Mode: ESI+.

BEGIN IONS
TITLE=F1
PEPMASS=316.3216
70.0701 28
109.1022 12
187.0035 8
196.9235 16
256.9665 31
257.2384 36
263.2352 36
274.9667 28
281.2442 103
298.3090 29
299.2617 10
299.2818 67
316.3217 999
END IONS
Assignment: No annotation. RT 2.2 min.

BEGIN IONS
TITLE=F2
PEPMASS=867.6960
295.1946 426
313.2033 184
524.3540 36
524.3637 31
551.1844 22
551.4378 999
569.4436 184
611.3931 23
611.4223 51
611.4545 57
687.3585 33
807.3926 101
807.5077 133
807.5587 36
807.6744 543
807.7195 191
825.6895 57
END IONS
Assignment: No annotation. RT 2.3 min.

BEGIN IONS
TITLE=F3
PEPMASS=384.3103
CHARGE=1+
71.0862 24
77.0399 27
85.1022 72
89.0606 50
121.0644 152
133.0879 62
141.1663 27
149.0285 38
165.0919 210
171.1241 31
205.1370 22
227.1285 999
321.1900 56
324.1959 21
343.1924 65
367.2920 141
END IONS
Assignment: Main product ions: 227.1285 C12H19O4+, 165.0919 C10H13O2+, 121.0644 C8H9O+. C22H42NO4+; most likely C22H38O4 as [M+NH4]+. No structure assigned. RT 1.9 min.
Candidates for C22H38O4 [M+NH4]+, with the chance of each: 11% 2-[2-(2-decoxyethoxy)ethoxy]ethoxybenzene, CCCCCCCCCCOCCOCCOCCOc1ccccc1; 89% something else

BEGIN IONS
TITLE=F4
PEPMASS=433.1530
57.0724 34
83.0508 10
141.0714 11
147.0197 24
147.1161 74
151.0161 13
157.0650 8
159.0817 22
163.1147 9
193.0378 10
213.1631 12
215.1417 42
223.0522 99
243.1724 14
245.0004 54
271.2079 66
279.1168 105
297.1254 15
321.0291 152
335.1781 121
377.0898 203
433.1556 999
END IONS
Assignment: No annotation. RT 2.1 min.

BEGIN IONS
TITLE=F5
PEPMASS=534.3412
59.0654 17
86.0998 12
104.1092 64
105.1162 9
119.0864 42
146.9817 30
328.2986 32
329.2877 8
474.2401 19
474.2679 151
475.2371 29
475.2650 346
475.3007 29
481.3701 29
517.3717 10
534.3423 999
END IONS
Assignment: Unknown. RT 2.0 min.

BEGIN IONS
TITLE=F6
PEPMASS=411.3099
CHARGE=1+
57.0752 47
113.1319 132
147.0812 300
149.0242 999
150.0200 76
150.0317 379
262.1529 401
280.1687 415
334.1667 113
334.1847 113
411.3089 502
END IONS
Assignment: The ion is C24H43O5+. Another ion of the same compound would help confirm this. RT 1.9 min.

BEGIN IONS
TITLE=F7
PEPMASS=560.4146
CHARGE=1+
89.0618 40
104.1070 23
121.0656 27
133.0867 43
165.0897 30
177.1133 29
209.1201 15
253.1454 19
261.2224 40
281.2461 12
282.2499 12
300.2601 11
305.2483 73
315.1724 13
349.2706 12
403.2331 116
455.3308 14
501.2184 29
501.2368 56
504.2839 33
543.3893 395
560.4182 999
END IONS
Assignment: C30H58NO8+; most likely C30H54O8 as [M+NH4]+. No structure assigned. RT 1.8 min.
Candidates for C30H54O8 [M+NH4]+, with the chance of each: 11% CCCCCCCCCCc1ccc(OCCOCCOCCOCCOCCOCCOCCO)cc1 (in silico); 4% CCCCCCCC(C)(C)c1ccc(OCCOCCOCCOCCOCCOCCOCCO)cc1 (in silico); 85% something else

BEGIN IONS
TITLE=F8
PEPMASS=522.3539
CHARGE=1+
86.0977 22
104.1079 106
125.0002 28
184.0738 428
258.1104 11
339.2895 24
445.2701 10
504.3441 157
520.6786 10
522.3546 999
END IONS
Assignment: Peaks explained: 504.3441 C26H51NO6P+, 184.0738 C5H15NO4P+, 104.1079 C5H14NO+. [M+H]+ of LPC 18:1, C26H52NO7P (rule-based lipid annotation). RT 1.8 min.

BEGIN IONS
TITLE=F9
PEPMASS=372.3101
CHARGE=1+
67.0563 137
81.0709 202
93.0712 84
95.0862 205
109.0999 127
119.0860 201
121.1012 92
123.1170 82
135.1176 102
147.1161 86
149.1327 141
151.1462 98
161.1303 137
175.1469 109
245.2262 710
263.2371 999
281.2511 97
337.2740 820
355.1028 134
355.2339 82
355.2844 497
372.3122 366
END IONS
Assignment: Peaks explained: 337.2740 C21H37O3+, 263.2371 C18H31O+. C21H38O4, [M+NH4]+: MG 18:2 or an isomer (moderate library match). (monoacylglycerol). RT 2.3 min.

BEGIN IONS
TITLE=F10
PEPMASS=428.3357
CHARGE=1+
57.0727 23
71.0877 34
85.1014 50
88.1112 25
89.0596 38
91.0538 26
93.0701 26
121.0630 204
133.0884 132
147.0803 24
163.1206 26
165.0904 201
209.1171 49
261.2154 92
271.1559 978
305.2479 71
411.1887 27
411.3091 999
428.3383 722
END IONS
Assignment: Assigned ions: 411.3091 C24H43O5+, 271.1559 C14H23O5+, 209.1171 C12H17O3+, 165.0904 C10H13O2+, 85.1014 C6H13+. C24H46NO5+; most likely C24H42O5 as [M+NH4]+. No structure assigned. RT 1.9 min.

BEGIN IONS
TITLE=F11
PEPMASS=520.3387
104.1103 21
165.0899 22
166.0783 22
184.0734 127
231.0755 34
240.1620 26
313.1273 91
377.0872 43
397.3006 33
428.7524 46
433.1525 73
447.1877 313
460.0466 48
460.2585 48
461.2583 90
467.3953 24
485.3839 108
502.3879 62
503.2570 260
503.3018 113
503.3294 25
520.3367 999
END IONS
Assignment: No confident match or formula. RT 2.2 min.

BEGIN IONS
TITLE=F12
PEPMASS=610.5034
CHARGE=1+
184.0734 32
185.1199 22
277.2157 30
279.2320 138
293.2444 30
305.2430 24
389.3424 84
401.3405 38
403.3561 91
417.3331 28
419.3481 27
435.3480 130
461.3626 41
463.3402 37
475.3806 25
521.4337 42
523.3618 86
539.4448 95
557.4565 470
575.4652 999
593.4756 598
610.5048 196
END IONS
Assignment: Fragments: 593.4756 C36H65O6+, 575.4652 C36H63O5+, 557.4565 C36H61O4+, 539.4448 C36H59O3+, 435.3480 C27H47O4+, 279.2320 C18H31O2+. C36H68NO6+; most likely C36H64O6 as [M+NH4]+. No structure assigned. RT 1.8 min.

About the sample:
Sample origin: Homo sapiens
Study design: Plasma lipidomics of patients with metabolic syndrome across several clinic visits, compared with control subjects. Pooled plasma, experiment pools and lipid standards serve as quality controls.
Material: plasma
Clinical group: metabolic syndrome
Time: visit 1
Dataset: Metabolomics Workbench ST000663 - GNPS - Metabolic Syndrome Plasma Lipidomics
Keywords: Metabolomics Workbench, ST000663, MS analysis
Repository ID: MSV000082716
